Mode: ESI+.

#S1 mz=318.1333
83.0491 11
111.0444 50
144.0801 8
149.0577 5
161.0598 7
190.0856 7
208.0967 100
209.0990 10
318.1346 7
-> Peaks explained: 208.0967 C11H14NO3+, 144.0801 C10H10N+, 111.0444 C6H7O2+, 83.0491 C5H7O+. Best ion formula, uncertain: C17H20NO5+. Confidence 0.70. tR 45 s.

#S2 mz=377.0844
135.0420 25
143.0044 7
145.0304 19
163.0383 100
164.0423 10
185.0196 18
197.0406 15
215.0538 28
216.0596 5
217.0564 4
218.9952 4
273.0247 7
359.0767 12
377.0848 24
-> Fragment formulas: 273.0247 C10H9O9+, 135.0420 C6H8NaO2+. [M+Na]+ of C16H18O9: Chlorogenic Acid, O=C(C=Cc1ccc(O)c(O)c1)OC1CC(O)(C(=O)O)CC(O)C1O, or an isomer much like it. Confidence 0.99. tR 54 s.
Candidates for C16H18O9 [M+Na]+, with the chance of each: Chlorogenic Acid, O=C(C=Cc1ccc(O)c(O)c1)OC1CC(O)(C(=O)O)CC(O)C1O: 42% | Cryptochlorogenic acid, O=C(C=Cc1ccc(O)c(O)c1)OC1C(O)CC(O)(C(=O)O)CC1O: 13% | 1-Caffeoylquinic acid, O=C(C=Cc1ccc(O)c(O)c1)OC1(C(=O)O)CC(O)C(O)C(O)C1: 5% | something else: 40%

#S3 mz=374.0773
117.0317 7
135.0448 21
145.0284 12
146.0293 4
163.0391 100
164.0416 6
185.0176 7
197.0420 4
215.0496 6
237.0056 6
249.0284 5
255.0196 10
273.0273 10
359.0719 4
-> Fragments: 255.0196 C11H6F3N2S+, 249.0284 C12H7F2N2S+, 215.0496 C13H8FO2+. Level 4: C15H14F3N3O3S | [M+H]+. tR 54 s.

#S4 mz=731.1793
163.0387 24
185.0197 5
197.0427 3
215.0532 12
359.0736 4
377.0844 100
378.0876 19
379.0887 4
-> Composition C32H36NaO18+; not identified further. Likely class: Organooxygen compounds. Confidence 1.00. tR 55 s.

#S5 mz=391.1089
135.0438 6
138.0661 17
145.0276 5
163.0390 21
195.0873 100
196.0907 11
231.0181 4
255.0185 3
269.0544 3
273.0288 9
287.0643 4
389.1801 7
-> No annotation. tR 132 s.

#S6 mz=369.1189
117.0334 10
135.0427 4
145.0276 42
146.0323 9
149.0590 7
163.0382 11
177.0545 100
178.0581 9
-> Fragments: 177.0545 C10H9O3+, 149.0590 C9H9O2+, 145.0276 C9H5O2+, 117.0334 C8H5O+. [M+H]+ of C17H20O9: 3-O-Feruloylquinic acid, COc1cc(C=CC(=O)OC2CC(O)(C(=O)O)CC(O)C2O)ccc1O, or an isomer much like it. Confidence 0.97. tR 143 s.
Candidates for C17H20O9 [M+H]+, with the chance of each: 3-O-Feruloylquinic acid, COc1cc(C=CC(=O)OC2CC(O)(C(=O)O)CC(O)C2O)ccc1O: 46% | COc1ccc(C=CC(=O)OC2CC(O)(C(=O)O)CC(O)C2O)cc1O: 8% | 4-Feruloylquinic acid, COc1cc(C=CC(=O)OC2C(O)CC(O)(C(=O)O)CC2O)ccc1O: 4% | something else: 42%

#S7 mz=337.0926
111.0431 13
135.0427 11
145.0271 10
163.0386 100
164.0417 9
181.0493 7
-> Fragments: 181.0493 C9H9O4+, 111.0431 C6H7O2+. [M+H-H2O]+, C16H18O9, O(C(=O)C=Cc1ccc(O)c(O)c1)C1CC(O)(C(=O)O)CC(O)C1O, Chlorogenic Acid [level 2]. Belongs to Organooxygen compounds. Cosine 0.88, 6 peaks. tR 166 s.

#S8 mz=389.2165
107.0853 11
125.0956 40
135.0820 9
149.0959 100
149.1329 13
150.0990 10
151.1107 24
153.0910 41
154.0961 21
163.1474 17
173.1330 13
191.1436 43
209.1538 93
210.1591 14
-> Main product ions: 209.1538 C13H21O2+, 191.1436 C13H19O+, 149.0959 C10H13O+. Ion C19H33O8+, likely [M+H]+ of C19H32O8; structure open. Likely class: Fatty Acyls. Confidence 0.99. tR 194 s.

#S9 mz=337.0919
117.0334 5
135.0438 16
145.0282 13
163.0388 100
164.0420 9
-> Main product ions: 145.0282 C9H5O2+, 135.0438 C8H7O2+. Ion C16H17O8+, likely [M+H]+ of C16H16O8; structure open. Likely class: Cinnamic acids and derivatives. Confidence 0.81. tR 204 s.
Candidates for C16H16O8 [M+H]+, with the chance of each: Dactylifric acid, O=C(C=Cc1ccc(O)c(O)c1)OC1C=C(C(=O)O)CC(O)C1O: 14% | 3-Caffeoylquinic acid lactone, O=C(C=Cc1ccc(O)c(O)c1)OC1CC2(O)CC(OC2=O)C1O: 9% | 4-o-caffeoylshikimic acid, O=C(C=Cc1ccc(O)c(O)c1)OC1C(O)C=C(C(=O)O)CC1O: 7% | O=C(C=Cc1ccc(O)c(O)c1)OC12CC(O)C(O)C(C1)OC2=O: 5% | something else: 65%

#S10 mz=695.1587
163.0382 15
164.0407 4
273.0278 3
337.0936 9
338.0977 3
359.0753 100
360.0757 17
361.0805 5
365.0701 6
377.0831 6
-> Fragment formulas: 377.0831 C16H18NaO9+, 359.0753 C18H15O8+. Composition C32H32NaO16+; not identified further. Confidence 0.95. tR 205 s.

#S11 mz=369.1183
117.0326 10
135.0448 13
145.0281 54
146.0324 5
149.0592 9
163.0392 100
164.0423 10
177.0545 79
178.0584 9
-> Fragment formulas: 177.0545 C10H9O3+, 145.0281 C9H5O2+. [M+H]+ of C17H20O9: 3-O-Feruloylquinic acid, COc1cc(C=CC(=O)OC2CC(O)(C(=O)O)CC(O)C2O)ccc1O, or an isomer much like it. Likely class: Organooxygen compounds. Confidence 0.97. tR 206 s.
Candidates for C17H20O9 [M+H]+, with the chance of each: 3-O-Feruloylquinic acid, COc1cc(C=CC(=O)OC2CC(O)(C(=O)O)CC(O)C2O)ccc1O: 35% | COc1ccc(C=CC(=O)OC2CC(O)(C(=O)O)CC(O)C2O)cc1O: 8% | 4-Feruloylquinic acid, COc1cc(C=CC(=O)OC2C(O)CC(O)(C(=O)O)CC2O)ccc1O: 4% | something else: 53%

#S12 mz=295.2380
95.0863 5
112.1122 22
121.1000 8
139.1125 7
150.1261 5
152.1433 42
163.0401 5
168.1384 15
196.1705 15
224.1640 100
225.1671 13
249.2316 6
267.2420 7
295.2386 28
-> Ion C17H31N2O2+, likely [M+H]+ of C17H30N2O2; structure open. Confidence 0.91. tR 211 s.

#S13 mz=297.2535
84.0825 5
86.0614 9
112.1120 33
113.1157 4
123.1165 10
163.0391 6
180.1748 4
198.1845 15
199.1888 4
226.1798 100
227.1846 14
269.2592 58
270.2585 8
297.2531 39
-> Fragment formulas: 269.2592 C16H33N2O+, 226.1798 C13H24NO2+, 198.1845 C12H24NO+, 112.1120 C7H14N+. Composition C17H33N2O2+; not identified further. Confidence 0.91. tR 221 s.

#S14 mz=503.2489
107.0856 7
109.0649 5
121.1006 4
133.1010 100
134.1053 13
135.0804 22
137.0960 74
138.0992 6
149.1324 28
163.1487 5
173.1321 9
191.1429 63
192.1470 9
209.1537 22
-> Composition C24H39O11+; not identified further. Confidence 1.00. tR 234 s.

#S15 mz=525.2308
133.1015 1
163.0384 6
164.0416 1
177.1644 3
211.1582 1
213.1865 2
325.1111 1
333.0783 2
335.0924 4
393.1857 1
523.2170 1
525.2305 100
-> Main product ions: 333.0783 C11H18NaO10+, 177.1644 C13H21+, 133.1015 C10H13+. Ion C24H38NaO11+, likely [M+Na]+ of C24H38O11; structure open. Confidence 0.96. tR 234 s.
Candidates for C24H38O11 [M+Na]+, with the chance of each: Eriojaposide A, CC1=CC(=O)CC(C)(C)C1C=CC(C)OC1OC(COC2OCC(O)C(O)C2O)C(O)C(O)C1O: 21% | CC(=O)C=CC1=C(C)CC(OC2OC(COC3OCC(O)(CO)C3O)C(O)C(O)C2O)CC1(C)C: 8% | 3-Oxo-alpha-ionol 9-[apiosyl-(1->6)-glucoside], CC1=CC(=O)CC(C)(C)C1C=CC(C)OC1OC(COC2OCC(O)(CO)C2O)C(O)C(O)C1O: 7% | CC1=CC(=O)CC(C)(C)C1C=CC(C)OC1OC(COC2OC(CO)C(O)C2O)C(O)C(O)C1O: 7% | something else: 57%

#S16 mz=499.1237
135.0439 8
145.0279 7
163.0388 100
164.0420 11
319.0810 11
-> Fragment formulas: 319.0810 C16H15O7+, 145.0279 C9H5O2+, 135.0439 C8H7O2+. Putatively Isochlorogenic acid A (C25H24O12, [M+H-H2O]+): O=C(C=Cc1ccc(O)c(O)c1)OC1CC(O)(C(=O)O)CC(OC(=O)C=Cc2ccc(O)c(O)c2)C1O The spectrum does not separate it from Cynarin (O=C(C=Cc1ccc(O)c(O)c1)OC1CC(OC(=O)C=Cc2ccc(O)c(O)c2)(C(=O)O)CC(O)C1O). Class: Organic oxygen compounds > Organooxygen compounds. tR 240 s.

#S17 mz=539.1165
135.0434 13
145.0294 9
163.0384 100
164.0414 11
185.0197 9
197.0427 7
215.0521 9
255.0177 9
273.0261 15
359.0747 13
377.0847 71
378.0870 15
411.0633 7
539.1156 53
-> Assigned ions: 377.0847 C16H18NaO9+, 359.0747 C16H16NaO8+, 135.0434 C8H7O2+. [M+Na]+ of C25H24O12: Isochlorogenic acid A, O=C(C=Cc1ccc(O)c(O)c1)OC1CC(O)(C(=O)O)CC(OC(=O)C=Cc2ccc(O)c(O)c2)C1O, or an isomer much like it. Confidence 0.98. tR 241 s.
Candidates for C25H24O12 [M+Na]+, with the chance of each: Isochlorogenic acid A, O=C(C=Cc1ccc(O)c(O)c1)OC1CC(O)(C(=O)O)CC(OC(=O)C=Cc2ccc(O)c(O)c2)C1O: 28% | O=C(C=Cc1ccc(O)c(O)c1)OC1CC(OC(=O)C=Cc2ccc(O)c(O)c2)C(O)C(O)(C(=O)O)C1: 12% | 1,4-Dicaffeoylquinic acid, O=C(C=Cc1ccc(O)c(O)c1)OC1C(O)CC(OC(=O)C=Cc2ccc(O)c(O)c2)(C(=O)O)CC1O: 9% | O=C(C=Cc1ccc(O)c(O)c1)OC1CCC(OC(=O)C=Cc2ccc(O)c(O)c2)(C(=O)O)C(O)C1O: 6% | O=C(C=Cc1ccc(O)c(O)c1)OC1CC(O)(C(=O)O)CC(O)C1OC(=O)C=Cc1cccc(O)c1O: 5% | something else: 40%

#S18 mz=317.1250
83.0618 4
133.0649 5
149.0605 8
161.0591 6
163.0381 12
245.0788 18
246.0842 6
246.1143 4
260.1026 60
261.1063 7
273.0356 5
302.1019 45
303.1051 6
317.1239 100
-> Fragments: 260.1026 C13H14N3O3+, 161.0591 C10H9O2+, 149.0605 C9H9O2+, 133.0649 C9H9O+. Ion C15H17N4O4+, likely [M+H]+ of C15H16N4O4; structure open. Confidence 0.90. tR 254 s.
Candidates for C15H16N4O4 [M+H]+, with the chance of each: COc1cc(-c2nc3c(c(=O)n(C)c(=O)n3C)n2C)ccc1O (in silico): 14% | 8-(3,5-dimethoxyphenyl)-1,3-dimethyl-7H-purine-2,6-dione, COc1cc(OC)cc(-c2nc3c([nH]2)c(=O)n(C)c(=O)n3C)c1: 5% | 8-(2,4-dimethoxyphenyl)-1,3-dimethyl-7H-purine-2,6-dione, COc1ccc(-c2nc3c([nH]2)c(=O)n(C)c(=O)n3C)c(OC)c1: 5% | something else: 76%

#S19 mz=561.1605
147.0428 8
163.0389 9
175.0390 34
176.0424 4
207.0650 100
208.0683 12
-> Fragment formulas: 207.0650 C11H11O4+, 175.0390 C10H7O3+. Composition C27H29O13+; not identified further. Likely class: Organooxygen compounds. Confidence 1.00. tR 262 s.

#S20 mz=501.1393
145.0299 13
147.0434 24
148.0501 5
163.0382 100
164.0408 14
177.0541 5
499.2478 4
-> Fragment formulas: 177.0541 C10H9O3+, 147.0434 C9H7O2+. Ion C25H25O11+, likely [M+H]+ of C25H24O11; structure open. Likely class: Organooxygen compounds. Confidence 0.97. tR 264 s.
Candidates for C25H24O11 [M+H]+, with the chance of each: O=C(C=Cc1ccc(O)c(O)c1)OC1CC(O)(C(=O)O)CC(O)C1OC(=O)C=Cc1ccc(O)cc1: 6% | O=C(C=Cc1cccc(O)c1)OC1CC(O)(C(=O)O)CC(O)C1OC(=O)C=Cc1ccc(O)c(O)c1: 6% | something else: 88%

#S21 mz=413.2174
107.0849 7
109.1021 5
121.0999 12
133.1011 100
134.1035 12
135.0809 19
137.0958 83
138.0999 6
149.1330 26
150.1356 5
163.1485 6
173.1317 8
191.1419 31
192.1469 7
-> Peaks explained: 137.0958 C9H13O+, 133.1011 C10H13+. Ion C21H33O8+, likely [M+H]+ of C21H32O8; structure open. Likely class: Fatty Acyls. Confidence 0.98. tR 270 s.
Candidates for C21H32O8 [M+H]+, with the chance of each: CC(=O)OCC1OC(OC(C)C=CC2C(C)=CC(=O)CC2(C)C)C(O)C(O)C1O: 22% | something else: 78%

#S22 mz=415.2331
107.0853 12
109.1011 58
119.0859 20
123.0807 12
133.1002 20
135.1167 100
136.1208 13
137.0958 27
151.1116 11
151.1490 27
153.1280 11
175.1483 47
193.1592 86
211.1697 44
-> Fragments: 193.1592 C13H21O+, 175.1483 C13H19+, 135.1167 C10H15+, 109.1011 C8H13+. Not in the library, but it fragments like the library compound (CC1=C(CCC(C)OC2OC(CO)C(O)C(O)C2O)C(C)(C)CC(=O)C1) offset by +42.0106 = +C2H2O. Formula C21H34O8, [M+H]+. tR 274 s.

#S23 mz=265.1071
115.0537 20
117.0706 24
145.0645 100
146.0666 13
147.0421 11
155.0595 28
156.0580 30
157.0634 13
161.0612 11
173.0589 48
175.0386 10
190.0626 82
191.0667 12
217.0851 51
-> Fragments: 217.0851 C13H13O3+, 173.0589 C11H9O2+, 145.0645 C10H9O+. Composition C14H17O5+; not identified further. Confidence 0.97. tR 278 s.
Candidates, with the chance of each: COC(=O)C=CC=Cc1cc(OC)c(O)c(OC)c1 as [M+H]+: 6% | COc1cc(C2OCC3C(O)OCC23)cc(OC)c1O as [M+H-H2O]+: 5% | something else: 89%

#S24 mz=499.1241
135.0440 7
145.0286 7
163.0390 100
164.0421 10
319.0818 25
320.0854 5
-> Fragment formulas: 319.0818 C16H15O7+, 145.0286 C9H5O2+, 135.0440 C8H7O2+. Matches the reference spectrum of Isochlorogenic acid A. Formula C25H24O12, ion [M+H-H2O]+, structure O=C(C=Cc1ccc(O)c(O)c1)OC1CC(O)(C(=O)O)CC(OC(=O)C=Cc2ccc(O)c(O)c2)C1O. Ambiguous: Cynarin (O=C(C=Cc1ccc(O)c(O)c1)OC1CC(OC(=O)C=Cc2ccc(O)c(O)c2)(C(=O)O)CC(O)C1O) fits too. tR 283 s.

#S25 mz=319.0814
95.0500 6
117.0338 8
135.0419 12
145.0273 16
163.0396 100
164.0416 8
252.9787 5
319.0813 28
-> Assigned ions: 117.0338 C8H5O+, 95.0500 C6H7O+. Composition C16H15O7+; not identified further. Likely class: Cinnamic acids and derivatives. Confidence 0.93. tR 283 s.

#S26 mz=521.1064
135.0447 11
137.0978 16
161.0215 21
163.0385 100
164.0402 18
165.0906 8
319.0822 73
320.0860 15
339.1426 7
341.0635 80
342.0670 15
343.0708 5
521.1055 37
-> Fragments: 341.0635 C16H14NaO7+, 319.0822 C16H15O7+, 165.0906 C10H13O2+, 161.0215 C7H6NaO3+, 135.0447 C8H7O2+. Ion C25H22NaO11+, likely [M+Na]+ of C25H22O11; structure open. Likely class: Cinnamic acids and derivatives. Confidence 0.96. tR 283 s.
Candidates for C25H22O11 [M+Na]+, with the chance of each: O=C(C=Cc1ccc(O)c(O)c1)OC1C=C(C(=O)O)CC(OC(=O)C=Cc2ccc(O)c(O)c2)C1O: 21% | 3,4-Dicaffeoyl-1,5-quinolactone, O=C(C=Cc1ccc(O)c(O)c1)OC1CC2(O)CC(OC2=O)C1OC(=O)C=Cc1ccc(O)c(O)c1: 5% | O=C(C=Cc1ccc(O)c(O)c1)OC1CC(C(=O)O)=CC(O)C1OC(=O)C=Cc1ccc(O)c(O)c1 (in silico): 5% | O=C(C=Cc1ccc(O)c(O)c1)OC1C=CC(O)(C(=O)O)CC1OC(=O)C=Cc1ccc(O)c(O)c1: 4% | something else: 65%

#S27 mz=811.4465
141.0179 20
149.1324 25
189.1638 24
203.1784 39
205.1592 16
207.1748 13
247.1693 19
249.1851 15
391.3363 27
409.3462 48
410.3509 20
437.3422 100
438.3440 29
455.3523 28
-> Fragment formulas: 455.3523 C30H47O3+, 437.3422 C30H45O2+, 409.3462 C29H45O+, 391.3363 C29H43+. Ion C42H67O15+, likely [M+H]+ of C42H66O15; structure open. Confidence 0.96. tR 303 s.

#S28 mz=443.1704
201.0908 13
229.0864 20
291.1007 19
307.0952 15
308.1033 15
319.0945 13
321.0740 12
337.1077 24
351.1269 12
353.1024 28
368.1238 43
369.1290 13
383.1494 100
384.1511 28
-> Main product ions: 383.1494 C22H23O6+, 353.1024 C20H17O6+, 337.1077 C20H17O5+, 229.0864 C14H13O3+. Composition C24H27O8+; not identified further. Confidence 0.93. tR 309 s.

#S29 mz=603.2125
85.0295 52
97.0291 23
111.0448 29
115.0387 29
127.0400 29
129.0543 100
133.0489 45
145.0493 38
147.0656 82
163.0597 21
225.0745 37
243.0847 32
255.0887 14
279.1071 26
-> Fragments: 147.0656 C6H11O4+, 145.0493 C6H9O4+, 133.0489 C5H9O4+, 129.0543 C6H9O3+. Composition C23H39O18+; not identified further. Confidence 0.93. tR 326 s.

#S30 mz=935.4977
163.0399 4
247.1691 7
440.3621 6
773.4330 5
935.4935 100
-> Assigned ions: 773.4330 C39H65O15+, 247.1691 C16H23O2+. Composition C47H76NaO17+; not identified further. Confidence 0.95. tR 334 s.
Candidates for C47H76O17 [M+Na]+, with the chance of each: Matesaponin 1, CC1CCC2(C(=O)OC3OC(CO)C(O)C(O)C3O)CCC3(C)C(=CCC4C5(C)CCC(OC6OCC(O)C(OC7OC(CO)C(O)C(O)C7O)C6O)C(C)(C)C5CCC43C)C2C1C: 28% | CC1(C)CCC2(C(=O)OC3OC(CO)C(O)C(O)C3O)CCC3(C)C(=CCC4C5(C)CCC(OC6OCC(OC7OC(CO)C(O)C(O)C7O)C(O)C6O)C(C)(C)C5CCC43C)C2C1: 9% | CC1(C)CCC2(C(=O)OC3OC(CO)C(O)C(O)C3O)CCC3(C)C(=CCC4C5(C)CCC(OC6OC(CO)C(O)C(O)C6OC6OCC(O)C(O)C6O)C(C)(C)C5CCC43C)C2C1: 8% | CC1OC(OC2CCC3(C)C(CCC4(C)C3CC=C3C5CC(C)(C)CCC5(C(=O)OC5OC(CO)C(O)C(O)C5O)CCC34C)C2(C)CO)C(O)C(OC2OCC(O)C(O)C2O)C1O: 5% | CC1OC(OC2CCC3(C)C(CCC4(C)C3CC=C3C5CC(C)(C)CCC5(C(=O)OC5OC(CO)C(O)C(O)C5O)CCC34C)C2(C)CO)C(O)C(O)C1OC1OCC(O)C(O)C1O (in silico): 3% | something else: 47%

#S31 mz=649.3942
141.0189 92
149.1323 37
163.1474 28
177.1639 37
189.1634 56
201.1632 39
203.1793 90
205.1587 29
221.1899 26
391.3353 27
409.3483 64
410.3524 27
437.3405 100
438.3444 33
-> Assigned ions: 437.3405 C30H45O2+, 203.1793 C15H23+, 189.1634 C14H21+, 141.0189 C6H5O4+. [M+H]+ of C36H56O10: CC1(C)CCC2(C(=O)O)CCC3(C)C(=CCC4C5(C)CCC(OC6OC(C(=O)O)C(O)C(O)C6O)C(C)(CO)C5CCC43C)C2C1, or an isomer much like it. Likely class: Prenol lipids. Confidence 0.91. tR 360 s.
Candidates for C36H56O10 [M+H]+, with the chance of each: CC1(C)CCC2(C(=O)O)CCC3(C)C(=CCC4C5(C)CCC(OC6OC(C(=O)O)C(O)C(O)C6O)C(C)(CO)C5CCC43C)C2C1: 48% | something else: 52%

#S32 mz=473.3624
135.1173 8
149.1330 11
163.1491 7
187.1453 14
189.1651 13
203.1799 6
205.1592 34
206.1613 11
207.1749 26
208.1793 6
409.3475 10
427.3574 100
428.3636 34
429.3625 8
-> Peaks explained: 427.3574 C29H47O2+, 409.3475 C29H45O+, 207.1749 C14H23O+, 205.1592 C14H21O+, 149.1330 C11H17+, 135.1173 C10H15+. Ion C30H49O4+, likely [M+H]+ of C30H48O4; structure open. Likely class: Prenol lipids. Confidence 0.99. tR 437 s.
Candidates for C30H48O4 [M+H]+, with the chance of each: Hederagenin, CC1(C)CCC2(C(=O)O)CCC3(C)C(=CCC4C5(C)CCC(O)C(C)(CO)C5CCC43C)C2C1: 14% | Maslinic acid, CC1(C)CCC2(C(=O)O)CCC3(C)C(=CCC4C5(C)CC(O)C(O)C(C)(C)C5CCC43C)C2C1: 9% | Corosolic acid, CC1CCC2(C(=O)O)CCC3(C)C(=CCC4C5(C)CC(O)C(O)C(C)(C)C5CCC43C)C2C1C: 5% | 24-hydroxyursolic acid, CC1CCC2(C(=O)O)CCC3(C)C(=CCC4C5(C)CCC(O)C(C)(CO)C5CCC43C)C2C1C: 3% | something else: 69%

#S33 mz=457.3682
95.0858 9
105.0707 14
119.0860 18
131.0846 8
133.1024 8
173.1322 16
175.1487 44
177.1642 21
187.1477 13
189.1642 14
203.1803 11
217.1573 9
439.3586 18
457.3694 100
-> Main product ions: 439.3586 C30H47O2+, 177.1642 C13H21+, 175.1487 C13H19+, 173.1322 C13H17+, 119.0860 C9H11+, 105.0707 C8H9+. Ion C30H49O3+, likely [M+H]+ of C30H48O3; structure open. Likely class: Prenol lipids. Confidence 0.82. tR 441 s.

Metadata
Source given for the study: food fermentation metagenome
Instrument: maXis
Preparation in this study: Standard ethanol extraction of foods; C18 reversed-phase UHPLC on Bruker maXis Impact QTOF, positive polarity data-dependent MS/MS.
Sample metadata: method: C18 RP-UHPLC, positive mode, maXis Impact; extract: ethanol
Data set: GFOP - Food - Plate6 chocolate tea egg
